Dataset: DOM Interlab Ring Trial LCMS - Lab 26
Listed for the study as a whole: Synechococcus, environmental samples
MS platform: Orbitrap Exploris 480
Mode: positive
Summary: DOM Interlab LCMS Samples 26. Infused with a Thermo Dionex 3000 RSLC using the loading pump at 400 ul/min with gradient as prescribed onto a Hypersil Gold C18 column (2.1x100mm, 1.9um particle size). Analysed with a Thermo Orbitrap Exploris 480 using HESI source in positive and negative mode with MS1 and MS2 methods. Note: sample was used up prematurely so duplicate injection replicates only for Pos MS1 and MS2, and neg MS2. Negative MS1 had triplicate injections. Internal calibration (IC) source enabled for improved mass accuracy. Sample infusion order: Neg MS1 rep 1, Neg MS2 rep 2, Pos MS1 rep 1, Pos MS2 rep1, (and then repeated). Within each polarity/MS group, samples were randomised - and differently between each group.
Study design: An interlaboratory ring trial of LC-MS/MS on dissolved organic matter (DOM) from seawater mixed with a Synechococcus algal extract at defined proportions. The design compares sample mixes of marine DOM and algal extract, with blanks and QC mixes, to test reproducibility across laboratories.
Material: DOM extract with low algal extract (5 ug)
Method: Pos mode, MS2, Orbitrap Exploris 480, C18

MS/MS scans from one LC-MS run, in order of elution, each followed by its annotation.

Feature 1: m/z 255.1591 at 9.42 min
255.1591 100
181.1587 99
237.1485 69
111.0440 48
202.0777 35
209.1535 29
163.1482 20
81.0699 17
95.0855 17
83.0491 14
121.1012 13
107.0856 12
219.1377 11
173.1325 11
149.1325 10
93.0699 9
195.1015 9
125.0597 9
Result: The ion is C14H23O4+.
Peak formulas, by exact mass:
81.0699 C6H9+
83.0491 C5H7O+
93.0699 C7H9+
95.0855 C7H11+
107.0856 C8H11+
111.0440 C6H7O2+
121.1012 C9H13+
125.0597 C7H9O2+
149.1325 C11H17+
163.1482 C12H19+
173.1325 C13H17+
181.1587 C12H21O+
195.1015 C11H15O3+
209.1535 C13H21O2+
219.1377 C14H19O2+
237.1485 C14H21O3+
255.1591 precursor

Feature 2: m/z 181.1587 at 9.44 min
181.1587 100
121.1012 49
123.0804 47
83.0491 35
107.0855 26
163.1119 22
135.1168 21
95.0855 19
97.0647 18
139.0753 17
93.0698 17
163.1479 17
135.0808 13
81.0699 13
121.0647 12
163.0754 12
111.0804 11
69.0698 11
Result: The ion is C12H21O+.
Peak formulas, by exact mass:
69.0698 C5H9+
81.0699 C6H9+
83.0491 C5H7O+
93.0698 C7H9+
95.0855 C7H11+
97.0647 C6H9O+
107.0855 C8H11+
111.0804 C7H11O+
121.1012 C9H13+
135.1168 C10H15+
163.1479 C12H19+
181.1587 precursor

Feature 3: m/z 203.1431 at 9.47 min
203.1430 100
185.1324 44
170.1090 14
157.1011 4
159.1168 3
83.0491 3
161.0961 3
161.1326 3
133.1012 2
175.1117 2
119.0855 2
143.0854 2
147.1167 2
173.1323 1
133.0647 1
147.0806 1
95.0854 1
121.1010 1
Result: The ion is C14H19O+.
Peak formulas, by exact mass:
83.0491 C5H7O+
119.0855 C9H11+
133.1012 C10H13+
143.0854 C11H11+
157.1011 C12H13+
159.1168 C12H15+
161.0961 C11H13O+
161.1326 C12H17+
170.1090 C13H14+•
175.1117 C12H15O+
185.1324 C14H17+
203.1430 precursor

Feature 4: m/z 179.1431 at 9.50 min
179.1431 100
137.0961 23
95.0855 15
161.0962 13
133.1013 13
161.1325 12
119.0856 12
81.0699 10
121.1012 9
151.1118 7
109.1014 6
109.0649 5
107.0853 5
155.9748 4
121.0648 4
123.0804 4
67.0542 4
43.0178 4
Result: The ion is C12H19O+.
Peak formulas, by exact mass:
43.0178 C2H3O+
67.0542 C5H7+
81.0699 C6H9+
95.0855 C7H11+
107.0853 C8H11+
109.0649 C7H9O+
109.1014 C8H13+
119.0856 C9H11+
121.0648 C8H9O+
121.1012 C9H13+
133.1013 C10H13+
137.0961 C9H13O+
151.1118 C10H15O+
161.1325 C12H17+
179.1431 precursor

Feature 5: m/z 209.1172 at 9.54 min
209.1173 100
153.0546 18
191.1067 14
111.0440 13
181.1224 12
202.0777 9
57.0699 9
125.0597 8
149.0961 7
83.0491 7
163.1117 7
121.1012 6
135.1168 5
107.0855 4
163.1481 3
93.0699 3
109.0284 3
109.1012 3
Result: The ion is C12H17O3+.
Peak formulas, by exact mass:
57.0699 C4H9+
83.0491 C5H7O+
93.0699 C7H9+
107.0855 C8H11+
109.0284 C6H5O2+
109.1012 C8H13+
111.0440 C6H7O2+
121.1012 C9H13+
125.0597 C7H9O2+
135.1168 C10H15+
149.0961 C10H13O+
153.0546 C8H9O3+
163.1117 C11H15O+
181.1224 C11H17O2+
191.1067 C12H15O2+
209.1173 precursor

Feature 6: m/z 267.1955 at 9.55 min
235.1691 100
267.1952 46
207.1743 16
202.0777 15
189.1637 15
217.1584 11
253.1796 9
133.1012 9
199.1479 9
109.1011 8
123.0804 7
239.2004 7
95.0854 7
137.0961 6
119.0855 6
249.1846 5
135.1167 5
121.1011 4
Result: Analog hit: Methyl jasmonate | CCC=CCC1C(=O)CCC1CC(=O)OC | [M+H]+ | delta +42.0470 | +C3H6. Likely C16H26O3, observed as [M+H]+. The formula is firmer than the structure.
Peak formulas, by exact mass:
95.0854 C7H11+
109.1011 C8H13+
119.0855 C9H11+
121.1011 C9H13+
133.1012 C10H13+
135.1167 C10H15+
137.0961 C9H13O+
189.1637 C14H21+
207.1743 C14H23O+
217.1584 C15H21O+
235.1691 C15H23O2+
249.1846 C16H25O2+
267.1952 precursor

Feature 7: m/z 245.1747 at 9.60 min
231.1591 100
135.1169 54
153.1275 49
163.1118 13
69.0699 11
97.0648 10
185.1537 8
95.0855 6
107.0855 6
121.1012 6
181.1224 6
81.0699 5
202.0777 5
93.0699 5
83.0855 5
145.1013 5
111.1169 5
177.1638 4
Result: Likely formula C13H24O4 ([M+H]+, ion C13H25O4+). Class: Fatty Acyls.
Peak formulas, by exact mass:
69.0699 C5H9+
81.0699 C6H9+
83.0855 C6H11+
93.0699 C7H9+
95.0855 C7H11+
97.0648 C6H9O+
107.0855 C8H11+
111.1169 C8H15+
121.1012 C9H13+
135.1169 C10H15+
145.1013 C11H13+
153.1275 C10H17O+
163.1118 C11H15O+
181.1224 C11H17O2+
185.1537 C11H21O2+
231.1591 C12H23O4+
Structure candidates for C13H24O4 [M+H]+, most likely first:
Dimethyl undecanedioate, COC(=O)CCCCCCCCCC(=O)OC 0.14
12-methoxy-12-oxododecanoic acid, COC(=O)CCCCCCCCCCC(=O)O 0.04
none of these 0.82

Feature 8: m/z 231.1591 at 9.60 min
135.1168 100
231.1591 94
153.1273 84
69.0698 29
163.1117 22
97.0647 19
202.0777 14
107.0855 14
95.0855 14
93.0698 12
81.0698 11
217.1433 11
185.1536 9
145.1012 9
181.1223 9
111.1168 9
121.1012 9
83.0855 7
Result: The ion is C12H23O4+.
Peak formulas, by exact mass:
69.0698 C5H9+
81.0698 C6H9+
83.0855 C6H11+
93.0698 C7H9+
95.0855 C7H11+
97.0647 C6H9O+
107.0855 C8H11+
111.1168 C8H15+
121.1012 C9H13+
135.1168 C10H15+
145.1012 C11H13+
153.1273 C10H17O+
163.1117 C11H15O+
181.1223 C11H17O2+
185.1536 C11H21O2+
217.1433 C11H21O4+
231.1591 precursor

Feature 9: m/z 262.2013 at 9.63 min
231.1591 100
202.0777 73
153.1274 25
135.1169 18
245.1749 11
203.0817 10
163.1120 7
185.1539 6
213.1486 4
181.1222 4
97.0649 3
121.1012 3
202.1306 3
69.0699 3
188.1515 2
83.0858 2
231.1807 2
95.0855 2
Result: Likely formula C13H24O4 ([M+NH4]+, ion C13H28NO4+).
Peak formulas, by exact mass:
135.1169 C10H15+
153.1274 C10H17O+
163.1120 C11H15O+
185.1539 C11H21O2+
213.1486 C12H21O3+
231.1591 C12H23O4+
245.1749 C13H25O4+
Structure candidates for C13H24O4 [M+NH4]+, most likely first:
Dimethyl undecanedioate, COC(=O)CCCCCCCCCC(=O)OC 0.52
Brassylic acid, O=C(O)CCCCCCCCCCCC(=O)O 0.03
12-methoxy-12-oxododecanoic acid, COC(=O)CCCCCCCCCCC(=O)O 0.03
none of these 0.42

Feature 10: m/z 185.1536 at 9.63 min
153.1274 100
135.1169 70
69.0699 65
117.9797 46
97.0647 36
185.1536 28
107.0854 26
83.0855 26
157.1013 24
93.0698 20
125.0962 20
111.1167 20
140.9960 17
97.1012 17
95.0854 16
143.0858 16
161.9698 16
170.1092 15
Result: The ion is C11H21O2+.
Peak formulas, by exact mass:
69.0699 C5H9+
83.0855 C6H11+
93.0698 C7H9+
95.0854 C7H11+
97.0647 C6H9O+
97.1012 C7H13+
107.0854 C8H11+
111.1167 C8H15+
125.0962 C8H13O+
135.1169 C10H15+
153.1274 C10H17O+
185.1536 precursor

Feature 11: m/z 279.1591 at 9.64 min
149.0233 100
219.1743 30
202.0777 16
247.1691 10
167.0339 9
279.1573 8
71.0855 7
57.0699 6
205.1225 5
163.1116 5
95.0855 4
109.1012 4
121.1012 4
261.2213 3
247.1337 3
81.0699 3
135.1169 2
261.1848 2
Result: Likely formula C16H22O4 ([M+H]+, ion C16H23O4+). Class: Benzene and substituted derivatives.
Peak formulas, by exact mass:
57.0699 C4H9+
71.0855 C5H11+
95.0855 C7H11+
109.1012 C8H13+
149.0233 C8H5O3+
163.1116 C11H15O+
167.0339 C8H7O4+
205.1225 C13H17O2+
279.1573 precursor
Structure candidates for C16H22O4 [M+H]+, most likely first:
MEHP, CCCCC(CC)COC(=O)c1ccccc1C(=O)O 0.30
Dibutyl phthalate, CCCCOC(=O)c1ccccc1C(=O)OCCCC 0.16
Octyl hydrogen phthalate, CCCCCCCCOC(=O)c1ccccc1C(=O)O 0.07
none of these 0.47

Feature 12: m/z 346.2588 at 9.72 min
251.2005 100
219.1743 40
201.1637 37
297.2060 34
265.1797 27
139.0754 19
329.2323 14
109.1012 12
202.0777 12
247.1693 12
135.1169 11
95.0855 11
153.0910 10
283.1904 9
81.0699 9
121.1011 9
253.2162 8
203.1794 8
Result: The ion is C18H36NO5+.
Peak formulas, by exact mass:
81.0699 C6H9+
95.0855 C7H11+
109.1012 C8H13+
121.1011 C9H13+
135.1169 C10H15+
139.0754 C8H11O2+
153.0910 C9H13O2+
201.1637 C15H21+
203.1794 C15H23+
219.1743 C15H23O+
247.1693 C16H23O2+
251.2005 C16H27O2+
253.2162 C16H29O2+
265.1797 C16H25O3+
283.1904 C16H27O4+
297.2060 C17H29O4+
329.2323 C18H33O5+

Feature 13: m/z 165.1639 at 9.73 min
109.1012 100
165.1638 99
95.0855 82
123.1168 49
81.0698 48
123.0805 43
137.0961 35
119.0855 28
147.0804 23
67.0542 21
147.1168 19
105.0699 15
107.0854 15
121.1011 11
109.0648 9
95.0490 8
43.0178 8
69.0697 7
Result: The ion is C12H21+.
Peak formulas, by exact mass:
67.0542 C5H7+
69.0697 C5H9+
81.0698 C6H9+
95.0855 C7H11+
107.0854 C8H11+
109.1012 C8H13+
121.1011 C9H13+
123.1168 C9H15+
165.1638 precursor

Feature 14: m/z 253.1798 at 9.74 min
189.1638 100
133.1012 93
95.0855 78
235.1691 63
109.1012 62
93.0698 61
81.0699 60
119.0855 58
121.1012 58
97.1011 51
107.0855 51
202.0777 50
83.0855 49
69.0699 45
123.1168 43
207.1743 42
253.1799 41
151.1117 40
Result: The ion is C15H25O3+.
Peak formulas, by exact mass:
69.0699 C5H9+
81.0699 C6H9+
83.0855 C6H11+
93.0698 C7H9+
95.0855 C7H11+
97.1011 C7H13+
107.0855 C8H11+
109.1012 C8H13+
119.0855 C9H11+
121.1012 C9H13+
123.1168 C9H15+
133.1012 C10H13+
151.1117 C10H15O+
189.1638 C14H21+
207.1743 C14H23O+
235.1691 C15H23O2+
253.1799 precursor

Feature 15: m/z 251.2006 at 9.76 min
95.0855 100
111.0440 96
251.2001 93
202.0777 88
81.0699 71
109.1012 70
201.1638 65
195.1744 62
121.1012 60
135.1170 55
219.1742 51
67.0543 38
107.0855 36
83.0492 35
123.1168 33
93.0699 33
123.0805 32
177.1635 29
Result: The ion is C16H27O2+. May be an in-source fragment of 12.
Peak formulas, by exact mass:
67.0543 C5H7+
81.0699 C6H9+
83.0492 C5H7O+
93.0699 C7H9+
95.0855 C7H11+
107.0855 C8H11+
109.1012 C8H13+
111.0440 C6H7O2+
121.1012 C9H13+
123.1168 C9H15+
135.1170 C10H15+
177.1635 C13H21+
195.1744 C13H23O+
201.1638 C15H21+
219.1742 C15H23O+
251.2001 precursor

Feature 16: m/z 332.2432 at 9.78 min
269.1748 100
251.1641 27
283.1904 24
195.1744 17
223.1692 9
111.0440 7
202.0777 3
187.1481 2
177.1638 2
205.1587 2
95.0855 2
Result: The ion is C17H34NO5+.
Peak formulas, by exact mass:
111.0440 C6H7O2+
195.1744 C13H23O+
223.1692 C14H23O2+
251.1641 C15H23O3+
269.1748 C15H25O4+
283.1904 C16H27O4+

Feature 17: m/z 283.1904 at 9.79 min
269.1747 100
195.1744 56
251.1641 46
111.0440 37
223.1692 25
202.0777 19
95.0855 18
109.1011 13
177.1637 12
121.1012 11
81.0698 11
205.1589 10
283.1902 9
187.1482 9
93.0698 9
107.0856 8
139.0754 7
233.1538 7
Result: The ion is C16H27O4+.
Peak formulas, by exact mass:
81.0698 C6H9+
93.0698 C7H9+
95.0855 C7H11+
107.0856 C8H11+
109.1011 C8H13+
111.0440 C6H7O2+
121.1012 C9H13+
139.0754 C8H11O2+
177.1637 C13H21+
187.1482 C14H19+
195.1744 C13H23O+
205.1589 C14H21O+
223.1692 C14H23O2+
233.1538 C15H21O2+
251.1641 C15H23O3+
269.1747 C15H25O4+
283.1902 precursor

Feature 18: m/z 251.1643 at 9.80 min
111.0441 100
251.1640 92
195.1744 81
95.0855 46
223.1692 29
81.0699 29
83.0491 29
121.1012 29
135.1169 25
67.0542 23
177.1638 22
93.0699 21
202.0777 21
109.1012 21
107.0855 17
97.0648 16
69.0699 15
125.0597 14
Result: The ion is C15H23O3+.
Peak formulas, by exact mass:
67.0542 C5H7+
69.0699 C5H9+
81.0699 C6H9+
83.0491 C5H7O+
93.0699 C7H9+
95.0855 C7H11+
97.0648 C6H9O+
107.0855 C8H11+
109.1012 C8H13+
111.0441 C6H7O2+
121.1012 C9H13+
125.0597 C7H9O2+
135.1169 C10H15+
177.1638 C13H21+
195.1744 C13H23O+
223.1692 C14H23O2+
251.1640 precursor

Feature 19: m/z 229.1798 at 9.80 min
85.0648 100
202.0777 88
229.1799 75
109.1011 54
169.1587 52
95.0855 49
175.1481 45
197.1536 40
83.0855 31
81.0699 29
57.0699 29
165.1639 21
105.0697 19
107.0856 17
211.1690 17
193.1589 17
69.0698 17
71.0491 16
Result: The ion is C13H25O3+.
Peak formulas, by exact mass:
57.0699 C4H9+
69.0698 C5H9+
71.0491 C4H7O+
81.0699 C6H9+
83.0855 C6H11+
85.0648 C5H9O+
95.0855 C7H11+
105.0697 C8H9+
107.0856 C8H11+
109.1011 C8H13+
165.1639 C12H21+
169.1587 C11H21O+
175.1481 C13H19+
193.1589 C13H21O+
197.1536 C12H21O2+
211.1690 C13H23O2+
229.1799 precursor

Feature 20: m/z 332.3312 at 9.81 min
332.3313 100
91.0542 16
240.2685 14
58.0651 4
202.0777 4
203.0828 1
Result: [M]+ of C23H42N: Benzyl-dimethyl-tetradecylammonium, CCCCCCCCCCCCCC[N+](C)(C)Cc1ccccc1, or an isomer much like it. Class: Benzene and substituted derivatives.
Peak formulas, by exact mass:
58.0651 C3H8N+
91.0542 C7H7+
240.2685 C16H34N+
332.3313 precursor
Structure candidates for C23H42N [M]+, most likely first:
Benzyl-dimethyl-tetradecylammonium, CCCCCCCCCCCCCC[N+](C)(C)Cc1ccccc1 0.95
none of these 0.05

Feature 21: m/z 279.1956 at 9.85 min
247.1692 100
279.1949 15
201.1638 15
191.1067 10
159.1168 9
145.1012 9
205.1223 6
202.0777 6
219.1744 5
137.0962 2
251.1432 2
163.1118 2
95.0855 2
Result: The ion is C17H27O3+.
Peak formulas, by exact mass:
145.1012 C11H13+
159.1168 C12H15+
191.1067 C12H15O2+
201.1638 C15H21+
205.1223 C13H17O2+
219.1744 C15H23O+
247.1692 C16H23O2+
279.1949 precursor

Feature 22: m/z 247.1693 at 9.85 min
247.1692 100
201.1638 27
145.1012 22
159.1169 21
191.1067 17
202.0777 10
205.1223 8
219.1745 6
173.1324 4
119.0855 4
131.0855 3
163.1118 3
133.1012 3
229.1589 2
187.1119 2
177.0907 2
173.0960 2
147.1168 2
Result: The ion is C16H23O2+. Co-elutes with 21, which gives this ion as a fragment: possibly formed in the source.
Peak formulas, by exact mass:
119.0855 C9H11+
131.0855 C10H11+
133.1012 C10H13+
145.1012 C11H13+
147.1168 C11H15+
159.1169 C12H15+
163.1118 C11H15O+
173.0960 C12H13O+
173.1324 C13H17+
177.0907 C11H13O2+
187.1119 C13H15O+
191.1067 C12H15O2+
201.1638 C15H21+
205.1223 C13H17O2+
219.1745 C15H23O+
229.1589 C16H21O+
247.1692 precursor

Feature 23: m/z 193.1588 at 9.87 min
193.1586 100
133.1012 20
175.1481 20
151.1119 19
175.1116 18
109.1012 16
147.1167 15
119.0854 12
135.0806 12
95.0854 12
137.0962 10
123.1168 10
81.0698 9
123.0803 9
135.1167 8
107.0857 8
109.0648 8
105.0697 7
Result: The ion is C13H21O+.
Peak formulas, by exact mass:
81.0698 C6H9+
95.0854 C7H11+
105.0697 C8H9+
107.0857 C8H11+
109.0648 C7H9O+
109.1012 C8H13+
119.0854 C9H11+
123.1168 C9H15+
133.1012 C10H13+
135.0806 C9H11O+
135.1167 C10H15+
137.0962 C9H13O+
147.1167 C11H15+
151.1119 C10H15O+
175.1481 C13H19+
193.1586 precursor

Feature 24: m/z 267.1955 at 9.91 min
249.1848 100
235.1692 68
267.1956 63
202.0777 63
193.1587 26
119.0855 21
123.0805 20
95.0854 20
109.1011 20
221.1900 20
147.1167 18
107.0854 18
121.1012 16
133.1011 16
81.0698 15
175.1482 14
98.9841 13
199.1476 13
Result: The ion is C16H27O3+.
Peak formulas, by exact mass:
81.0698 C6H9+
95.0854 C7H11+
107.0854 C8H11+
109.1011 C8H13+
119.0855 C9H11+
121.1012 C9H13+
133.1011 C10H13+
147.1167 C11H15+
175.1482 C13H19+
193.1587 C13H21O+
199.1476 C15H19+
221.1900 C15H25O+
235.1692 C15H23O2+
249.1848 C16H25O2+
267.1956 precursor

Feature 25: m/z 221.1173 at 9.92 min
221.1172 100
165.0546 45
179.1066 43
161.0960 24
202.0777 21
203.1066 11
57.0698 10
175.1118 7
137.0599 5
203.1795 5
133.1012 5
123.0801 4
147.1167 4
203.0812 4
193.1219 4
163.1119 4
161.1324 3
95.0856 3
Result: The ion is C13H17O3+.
Peak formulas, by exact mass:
57.0698 C4H9+
95.0856 C7H11+
133.1012 C10H13+
137.0599 C8H9O2+
147.1167 C11H15+
161.0960 C11H13O+
163.1119 C11H15O+
165.0546 C9H9O3+
175.1118 C12H15O+
179.1066 C11H15O2+
193.1219 C12H17O2+
203.1066 C13H15O2+
221.1172 precursor

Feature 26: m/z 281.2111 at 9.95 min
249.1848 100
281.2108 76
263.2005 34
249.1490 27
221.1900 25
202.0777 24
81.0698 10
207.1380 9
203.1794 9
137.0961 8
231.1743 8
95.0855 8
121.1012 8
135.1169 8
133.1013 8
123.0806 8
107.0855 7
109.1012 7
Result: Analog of Methyl jasmonate (CCC=CCC1C(=O)CCC1CC(=O)OC); mass difference +56.0626, +C4H8. Formula C17H28O3, [M+H]+. The formula is firmer than the structure.
Peak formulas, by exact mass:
81.0698 C6H9+
95.0855 C7H11+
107.0855 C8H11+
109.1012 C8H13+
121.1012 C9H13+
133.1013 C10H13+
135.1169 C10H15+
203.1794 C15H23+
207.1380 C13H19O2+
221.1900 C15H25O+
231.1743 C16H23O+
249.1848 C16H25O2+
263.2005 C17H27O2+
281.2108 precursor

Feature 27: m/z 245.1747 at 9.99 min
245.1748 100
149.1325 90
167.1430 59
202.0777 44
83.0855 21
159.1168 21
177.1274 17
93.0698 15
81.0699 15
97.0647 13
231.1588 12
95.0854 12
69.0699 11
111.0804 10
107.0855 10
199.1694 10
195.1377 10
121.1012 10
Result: Likely formula C13H24O4 ([M+H]+, ion C13H25O4+).
Peak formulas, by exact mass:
69.0699 C5H9+
81.0699 C6H9+
83.0855 C6H11+
93.0698 C7H9+
95.0854 C7H11+
97.0647 C6H9O+
107.0855 C8H11+
111.0804 C7H11O+
121.1012 C9H13+
149.1325 C11H17+
159.1168 C12H15+
167.1430 C11H19O+
177.1274 C12H17O+
195.1377 C12H19O2+
199.1694 C12H23O2+
231.1588 C12H23O4+
245.1748 precursor
Structure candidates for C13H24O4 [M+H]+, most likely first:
12-methoxy-12-oxododecanoic acid, COC(=O)CCCCCCCCCCC(=O)O 0.08
Brassylic acid, O=C(O)CCCCCCCCCCCC(=O)O 0.03
none of these 0.89

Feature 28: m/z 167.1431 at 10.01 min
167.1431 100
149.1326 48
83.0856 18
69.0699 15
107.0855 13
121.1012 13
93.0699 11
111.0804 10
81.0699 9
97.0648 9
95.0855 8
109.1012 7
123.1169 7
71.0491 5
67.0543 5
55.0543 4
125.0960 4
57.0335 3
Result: The ion is C11H19O+.
Peak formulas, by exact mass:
55.0543 C4H7+
57.0335 C3H5O+
67.0543 C5H7+
69.0699 C5H9+
71.0491 C4H7O+
81.0699 C6H9+
83.0856 C6H11+
93.0699 C7H9+
95.0855 C7H11+
97.0648 C6H9O+
107.0855 C8H11+
109.1012 C8H13+
111.0804 C7H11O+
121.1012 C9H13+
123.1169 C9H15+
125.0960 C8H13O+
149.1326 C11H17+
167.1431 precursor

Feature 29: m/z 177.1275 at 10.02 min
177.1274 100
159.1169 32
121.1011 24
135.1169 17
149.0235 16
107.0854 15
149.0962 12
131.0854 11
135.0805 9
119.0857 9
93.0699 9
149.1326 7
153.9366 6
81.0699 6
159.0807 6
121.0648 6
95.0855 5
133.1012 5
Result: The ion is C12H17O+. May be an in-source fragment of 27.
Peak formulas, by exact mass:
81.0699 C6H9+
93.0699 C7H9+
95.0855 C7H11+
107.0854 C8H11+
119.0857 C9H11+
121.0648 C8H9O+
121.1011 C9H13+
131.0854 C10H11+
133.1012 C10H13+
135.0805 C9H11O+
135.1169 C10H15+
149.0962 C10H13O+
149.1326 C11H17+
159.1169 C12H15+
177.1274 precursor
